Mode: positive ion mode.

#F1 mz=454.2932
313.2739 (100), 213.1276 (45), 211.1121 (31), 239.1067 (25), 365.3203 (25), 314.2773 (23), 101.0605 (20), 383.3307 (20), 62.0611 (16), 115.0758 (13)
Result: [M+H]+ of LPE 16:0, C21H44NO7P (rule-based lipid annotation). Branching and the place of the chain on the backbone are not determined. Retention time: 745 s.
Assigned peaks: 313.2739: C19H37O3+; 213.1276: C15H17O+; 211.1121: C15H15O+; 115.0758: C6H11O2+; 101.0605: C5H9O2+; 62.0611: C2H8NO+

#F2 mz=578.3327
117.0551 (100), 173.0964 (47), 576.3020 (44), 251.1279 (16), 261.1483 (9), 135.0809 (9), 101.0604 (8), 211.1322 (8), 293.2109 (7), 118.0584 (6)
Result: C31H48NO9+; most likely C31H44O9 as [M+NH4]+. No structure assigned. Likely class: Benzene and substituted derivatives. Retention time: 746 s.
Assigned peaks: 293.2109: C18H29O3+; 261.1483: C16H21O3+; 251.1279: C14H19O4+; 173.0964: C12H13O+; 117.0551: C5H9O3+; 101.0604: C5H9O2+

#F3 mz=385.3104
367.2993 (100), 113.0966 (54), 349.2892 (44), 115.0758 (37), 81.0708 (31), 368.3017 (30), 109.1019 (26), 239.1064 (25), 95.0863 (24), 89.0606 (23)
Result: Ion formula C26H41O2+; adduct and structure open. Retention time: 753 s.
Assigned peaks: 367.2993: C26H39O+ loss of H2O; 349.2892: C26H37+ loss of 2 H2O; 115.0758: C6H11O2+; 113.0966: C7H13O+; 109.1019: C8H13+; 95.0863: C7H11+; 81.0708: C6H9+

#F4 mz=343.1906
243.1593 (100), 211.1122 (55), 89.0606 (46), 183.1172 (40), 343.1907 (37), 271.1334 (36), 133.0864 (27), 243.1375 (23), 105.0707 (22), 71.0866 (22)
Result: Ion formula C21H27O4+; adduct and structure open. Retention time: 757 s.
Assigned peaks: 343.1907: C21H27O4+ precursor; 271.1334: C17H19O3+ loss of C4H8O; 243.1593: C13H23O4+; 243.1375: C16H19O2+; 211.1122: C15H15O+; 183.1172: C14H15+; 105.0707: C8H9+; 71.0866: C5H11+

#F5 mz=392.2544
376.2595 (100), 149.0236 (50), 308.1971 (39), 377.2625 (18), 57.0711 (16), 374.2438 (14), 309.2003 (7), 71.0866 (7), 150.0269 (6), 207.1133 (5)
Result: The ion is best explained as C21H34N3O4+. Retention time: 757 s.
Assigned peaks: 374.2438: C21H32N3O3+ loss of H2O; 308.1971: C16H26N3O3+ loss of C5H8O; 207.1133: C11H15N2O2+; 149.0236: C8H5O3+; 71.0866: C5H11+

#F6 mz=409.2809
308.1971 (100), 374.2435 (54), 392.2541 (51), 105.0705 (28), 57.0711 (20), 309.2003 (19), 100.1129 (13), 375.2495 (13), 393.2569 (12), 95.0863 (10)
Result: Level 4: C21H36N4O4 | [M+H]+. Retention time: 759 s.
Assigned peaks: 392.2541: C21H34N3O4+ loss of NH3; 374.2435: C21H32N3O3+ loss of H2O + NH3; 308.1971: C16H26N3O3+; 105.0705: C8H9+; 100.1129: C6H14N+; 95.0863: C7H11+

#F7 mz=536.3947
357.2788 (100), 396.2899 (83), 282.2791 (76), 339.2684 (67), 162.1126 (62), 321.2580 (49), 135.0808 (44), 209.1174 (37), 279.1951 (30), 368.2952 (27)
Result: C31H54NO6+; most likely C31H53NO6 as [M+H]+. No structure assigned. Likely class: Steroids and steroid derivatives. Retention time: 760 s.
Assigned peaks: 396.2899: C23H40O5+•; 357.2788: C24H37O2+; 282.2791: C18H36NO+; 279.1951: C17H27O3+; 209.1174: C12H17O3+; 162.1126: C7H16NO3+

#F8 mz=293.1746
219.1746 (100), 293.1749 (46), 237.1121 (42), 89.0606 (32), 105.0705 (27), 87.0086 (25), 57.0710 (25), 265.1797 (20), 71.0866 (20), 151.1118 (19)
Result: C17H25O4+; most likely C17H24O4 as [M+H]+. No structure assigned. Retention time: 761 s.
Assigned peaks: 293.1749: C17H25O4+ precursor; 265.1797: C16H25O3+ loss of CO; 237.1121: C13H17O4+ loss of C4H8; 219.1746: C15H23O+ loss of C2H2O3; 151.1118: C10H15O+; 105.0705: C8H9+; 87.0086: C3H3O3+; 71.0866: C5H11+; 57.0710: C4H9+

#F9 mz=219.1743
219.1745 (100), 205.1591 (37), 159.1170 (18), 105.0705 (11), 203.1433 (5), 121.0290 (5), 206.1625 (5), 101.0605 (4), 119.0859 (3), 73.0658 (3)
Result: Ion formula C15H23O+; adduct and structure open. Retention time: 761 s.
Assigned peaks: 219.1745: C15H23O+ precursor; 205.1591: C14H21O+ loss of CH2; 203.1433: C14H19O+ loss of CH4; 159.1170: C12H15+ loss of C3H8O; 119.0859: C9H11+; 105.0705: C8H9+; 73.0658: C4H9O+

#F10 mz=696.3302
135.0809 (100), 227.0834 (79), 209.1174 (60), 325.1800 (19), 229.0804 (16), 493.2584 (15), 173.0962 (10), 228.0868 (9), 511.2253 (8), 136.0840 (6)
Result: C39H51ClNO8+; most likely C39H47ClO8 as [M+NH4]+. No structure assigned. Likely class: Benzene and substituted derivatives. Retention time: 762 s.
Assigned peaks: 511.2253: C30H36ClO5+; 227.0834: C12H16ClO2+; 209.1174: C12H17O3+; 173.0962: C12H13O+
Chance of each structure for C39H47ClO8 [M+NH4]+: 0.21 CC(C)(c1ccc(OCC(O)CO)cc1)c1ccc(OCC(O)COc2ccc(C(C)(C)c3ccc(OCC(O)CCl)cc3)cc2)cc1 (in silico); 0.79 something else

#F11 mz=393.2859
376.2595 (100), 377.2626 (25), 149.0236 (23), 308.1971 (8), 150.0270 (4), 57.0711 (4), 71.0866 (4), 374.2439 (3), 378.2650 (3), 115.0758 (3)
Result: Ion formula probably C21H37N4O3+. Retention time: 763 s.
Assigned peaks: 376.2595: C21H34N3O3+ loss of NH3; 308.1971: C16H26N3O3+ loss of C5H11N; 149.0236: C8H5O3+
Chance of each structure for C21H33N3O3 [M+NH4]+: 0.25 CC(C)(C)C(=O)Nc1cc(NC(=O)C(C)(C)C)cc(NC(=O)C(C)(C)C)c1; 0.75 something else

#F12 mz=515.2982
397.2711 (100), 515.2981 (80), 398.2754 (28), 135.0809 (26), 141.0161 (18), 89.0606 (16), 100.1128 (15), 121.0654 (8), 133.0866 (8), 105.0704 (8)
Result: C28H44NaO7+; most likely C28H44O7 as [M+Na]+. No structure assigned. Retention time: 764 s.
Assigned peaks: 515.2981: C28H44NaO7+ precursor; 397.2711: C24H38NaO3+; 141.0161: C4H6NaO4+; 105.0704: C8H9+
Chance of each structure for C28H44O7 [M+Na]+: 0.18 CC(CCC(=O)O)C1CCC2C3C(O)CC4CC(OC(=O)CCC(=O)O)CCC4(C)C3CCC12C; 0.10 CC(CCC(=O)O)C1CCC2C3CCC4CC(OC(=O)CCC(=O)O)CCC4(C)C3CC(O)C12C; 0.72 something else

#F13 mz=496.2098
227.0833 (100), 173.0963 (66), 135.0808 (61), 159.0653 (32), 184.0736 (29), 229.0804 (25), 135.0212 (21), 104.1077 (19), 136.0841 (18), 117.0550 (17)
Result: Ion formula C25H35ClNO7+; adduct and structure open. Likely class: Benzene and substituted derivatives. Retention time: 764 s.
Assigned peaks: 227.0833: C12H16ClO2+; 184.0736: C6H15ClNO3+; 173.0963: C12H13O+; 159.0653: C7H11O4+; 135.0212: C5H8ClO2+; 117.0550: C5H9O3+

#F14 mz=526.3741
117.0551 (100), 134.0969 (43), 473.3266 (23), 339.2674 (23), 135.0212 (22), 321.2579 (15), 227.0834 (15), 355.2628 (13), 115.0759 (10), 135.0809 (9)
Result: Ion formula C29H52NO7+; adduct and structure open. Likely class: Steroids and steroid derivatives. Retention time: 766 s.
Assigned peaks: 473.3266: C29H45O5+ loss of 2 H2O + NH3; 117.0551: C5H9O3+; 115.0759: C6H11O2+

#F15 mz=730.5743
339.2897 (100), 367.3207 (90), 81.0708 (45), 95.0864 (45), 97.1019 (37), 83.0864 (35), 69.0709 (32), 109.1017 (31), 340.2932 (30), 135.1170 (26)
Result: Ion formula C41H81NO7P+; adduct and structure open. Likely class: Glycerophospholipids. Retention time: 769 s.
Assigned peaks: 367.3207: C23H43O3+; 339.2897: C21H39O3+; 135.1170: C10H15+; 109.1017: C8H13+; 97.1019: C7H13+; 95.0864: C7H11+; 83.0864: C6H11+; 81.0708: C6H9+; 69.0709: C5H9+

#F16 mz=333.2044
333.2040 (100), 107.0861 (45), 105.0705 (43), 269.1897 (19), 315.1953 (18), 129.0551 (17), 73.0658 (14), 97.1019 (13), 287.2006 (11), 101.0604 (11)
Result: Ion formula C18H30NaO4+; adduct and structure open. This ion alone may not settle the call. Retention time: 771 s.
Assigned peaks: 333.2040: C18H30NaO4+ precursor; 315.1953: C18H28NaO3+ loss of H2O; 287.2006: C17H28NaO2+ loss of CH2O2; 269.1897: C17H26NaO+ loss of CH2O2 + H2O; 129.0551: C6H9O3+; 107.0861: C8H11+; 105.0705: C8H9+; 101.0604: C5H9O2+; 97.1019: C7H13+; 73.0658: C4H9O+

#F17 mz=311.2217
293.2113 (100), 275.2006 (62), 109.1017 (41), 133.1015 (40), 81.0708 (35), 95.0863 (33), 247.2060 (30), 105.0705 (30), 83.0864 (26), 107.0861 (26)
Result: Ion formula C18H31O4+; adduct and structure open. Retention time: 772 s.
Assigned peaks: 293.2113: C18H29O3+ loss of H2O; 275.2006: C18H27O2+ loss of 2 H2O; 247.2060: C17H27O+ loss of CH2O2 + H2O; 133.1015: C10H13+; 109.1017: C8H13+; 107.0861: C8H11+; 105.0705: C8H9+; 95.0863: C7H11+; 83.0864: C6H11+; 81.0708: C6H9+

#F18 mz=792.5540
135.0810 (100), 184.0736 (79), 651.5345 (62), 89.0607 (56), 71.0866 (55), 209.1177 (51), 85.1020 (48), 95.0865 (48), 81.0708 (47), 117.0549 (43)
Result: Ion formula C45H79NO8P+; adduct and structure open. Likely class: Glycerophospholipids. Retention time: 773 s.
Assigned peaks: 209.1177: C12H17O3+; 184.0736: C5H15NO4P+; 117.0549: C5H9O3+; 95.0865: C7H11+; 85.1020: C6H13+; 81.0708: C6H9+; 71.0866: C5H11+

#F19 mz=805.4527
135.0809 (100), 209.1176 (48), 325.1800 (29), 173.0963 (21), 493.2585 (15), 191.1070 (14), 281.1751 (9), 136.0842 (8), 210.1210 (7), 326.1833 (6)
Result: Not annotated. Retention time: 774 s.

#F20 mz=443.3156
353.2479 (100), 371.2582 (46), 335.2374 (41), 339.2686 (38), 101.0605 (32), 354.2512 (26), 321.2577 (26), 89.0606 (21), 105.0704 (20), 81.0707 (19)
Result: Ion formula C28H43O4+; adduct and structure open. Likely class: Steroids and steroid derivatives. Retention time: 776 s.
Assigned peaks: 371.2582: C24H35O3+ loss of C4H8O; 353.2479: C24H33O2+ loss of C4H10O2; 339.2686: C24H35O+; 321.2577: C24H33+; 105.0704: C8H9+; 101.0605: C5H9O2+; 81.0707: C6H9+

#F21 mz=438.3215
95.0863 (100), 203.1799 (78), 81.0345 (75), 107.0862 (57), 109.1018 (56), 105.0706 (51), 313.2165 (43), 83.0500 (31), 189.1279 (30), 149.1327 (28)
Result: Ion formula probably C25H44NO5+. Retention time: 777 s.
Assigned peaks: 203.1799: C15H23+; 189.1279: C13H17O+; 149.1327: C11H17+; 109.1018: C8H13+; 107.0862: C8H11+; 105.0706: C8H9+; 95.0863: C7H11+; 83.0500: C5H7O+; 81.0345: C5H5O+

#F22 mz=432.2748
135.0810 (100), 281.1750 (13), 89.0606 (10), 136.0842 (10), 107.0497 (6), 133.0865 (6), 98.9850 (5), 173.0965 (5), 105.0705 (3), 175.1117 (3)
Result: C25H38NO5+; most likely C25H34O5 as [M+NH4]+. No structure assigned. Likely class: Benzene and substituted derivatives. Retention time: 777 s.
Assigned peaks: 281.1750: C16H25O4+; 173.0965: C12H13O+; 107.0497: C7H7O+

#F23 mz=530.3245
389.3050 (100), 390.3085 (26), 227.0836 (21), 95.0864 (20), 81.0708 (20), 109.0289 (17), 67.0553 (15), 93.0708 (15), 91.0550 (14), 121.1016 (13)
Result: LPE 22:4, C27H48NO7P, [M+H]+; lysophosphatidylethanolamine by its class-specific fragments. Retention time: 777 s.
Assigned peaks: 389.3050: C25H41O3+; 227.0836: C11H16O3P+; 121.1016: C9H13+; 109.0289: C6H5O2+; 95.0864: C7H11+; 93.0708: C7H9+; 91.0550: C7H7+; 81.0708: C6H9+; 67.0553: C5H7+

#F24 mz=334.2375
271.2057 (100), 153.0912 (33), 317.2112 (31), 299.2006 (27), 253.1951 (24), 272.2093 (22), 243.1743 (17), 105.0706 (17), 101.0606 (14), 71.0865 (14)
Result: Ion formula C20H32NO3+; adduct and structure open. Retention time: 777 s.
Assigned peaks: 317.2112: C20H29O3+ loss of NH3; 299.2006: C20H27O2+ loss of H2O + NH3; 271.2057: C19H27O+ loss of CH5NO2; 253.1951: C19H25+ loss of CH7NO3; 243.1743: C17H23O+ loss of C3H9NO2; 153.0912: C9H13O2+; 105.0706: C8H9+; 101.0606: C5H9O2+; 71.0865: C5H11+

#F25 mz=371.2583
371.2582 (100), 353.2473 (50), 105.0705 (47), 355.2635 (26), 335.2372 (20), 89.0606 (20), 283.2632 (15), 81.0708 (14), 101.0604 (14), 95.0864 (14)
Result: Ion formula C24H35O3+; adduct and structure open. Likely class: Steroids and steroid derivatives. Possibly formed in the source. Retention time: 778 s.
Assigned peaks: 371.2582: C24H35O3+ precursor; 353.2473: C24H33O2+ loss of H2O; 335.2372: C24H31O+ loss of 2 H2O; 105.0705: C8H9+; 101.0604: C5H9O2+; 95.0864: C7H11+; 81.0708: C6H9+

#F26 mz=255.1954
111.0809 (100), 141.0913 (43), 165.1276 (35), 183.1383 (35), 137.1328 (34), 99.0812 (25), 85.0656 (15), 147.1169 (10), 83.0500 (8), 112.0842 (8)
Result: C15H27O3+; most likely C15H26O3 as [M+H]+. No structure assigned. Retention time: 780 s.
Assigned peaks: 183.1383: C11H19O2+ loss of C4H8O; 165.1276: C11H17O+ loss of C4H10O2; 141.0913: C8H13O2+; 137.1328: C10H17+; 111.0809: C7H11O+; 99.0812: C6H11O+; 85.0656: C5H9O+; 83.0500: C5H7O+

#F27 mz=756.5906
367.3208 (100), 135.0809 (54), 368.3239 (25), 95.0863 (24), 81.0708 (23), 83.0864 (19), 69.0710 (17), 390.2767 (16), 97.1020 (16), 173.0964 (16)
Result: C43H83NO7P+; most likely C43H82NO7P as [M+H]+. No structure assigned. Likely class: Glycerophospholipids. Retention time: 780 s.
Assigned peaks: 390.2767: C20H41NO4P+; 367.3208: C23H43O3+; 173.0964: C12H13O+; 97.1020: C7H13+; 95.0863: C7H11+; 83.0864: C6H11+; 81.0708: C6H9+; 69.0710: C5H9+

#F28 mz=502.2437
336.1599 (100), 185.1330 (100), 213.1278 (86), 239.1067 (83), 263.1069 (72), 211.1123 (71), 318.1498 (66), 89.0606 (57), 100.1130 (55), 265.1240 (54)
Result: C27H36NO8+; most likely C27H35NO8 as [M+H]+. No structure assigned. Retention time: 780 s.
Assigned peaks: 336.1599: C21H22NO3+; 265.1240: C18H17O2+; 263.1069: C18H15O2+; 239.1067: C16H15O2+; 213.1278: C15H17O+; 211.1123: C15H15O+; 185.1330: C14H17+; 100.1130: C6H14N+

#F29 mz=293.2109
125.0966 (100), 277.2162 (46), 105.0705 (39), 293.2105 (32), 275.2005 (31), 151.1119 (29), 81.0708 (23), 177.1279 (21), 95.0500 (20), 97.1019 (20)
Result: Ion formula C18H29O3+; adduct and structure open. Retention time: 781 s.
Assigned peaks: 293.2105: C18H29O3+ precursor; 275.2005: C18H27O2+ loss of H2O; 177.1279: C12H17O+; 151.1119: C10H15O+; 125.0966: C8H13O+; 105.0705: C8H9+; 97.1019: C7H13+; 95.0500: C6H7O+; 81.0708: C6H9+

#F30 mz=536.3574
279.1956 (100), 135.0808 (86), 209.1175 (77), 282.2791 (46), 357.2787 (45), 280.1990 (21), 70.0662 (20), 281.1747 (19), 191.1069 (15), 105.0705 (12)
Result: Ion formula C30H50NO7+; adduct and structure open. Likely class: Benzene and substituted derivatives. Retention time: 781 s.
Assigned peaks: 357.2787: C24H37O2+; 282.2791: C18H36NO+; 281.1747: C16H25O4+; 279.1956: C17H27O3+; 209.1175: C12H17O3+; 191.1069: C12H15O2+; 105.0705: C8H9+

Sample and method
Source: Fusarium fujikuroi
Acquired on: Q Exactive
Study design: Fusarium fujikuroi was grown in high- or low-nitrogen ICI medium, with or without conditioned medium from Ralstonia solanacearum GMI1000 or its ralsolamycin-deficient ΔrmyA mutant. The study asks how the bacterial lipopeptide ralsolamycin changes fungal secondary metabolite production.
Sample: material: culture extract; treatment: conditioned medium of R. solanacearum GMI1000 (ralsolamycin producer); medium: low-nitrogen ICI medium (6 mM NH4NO3)
Dataset: Fusarium
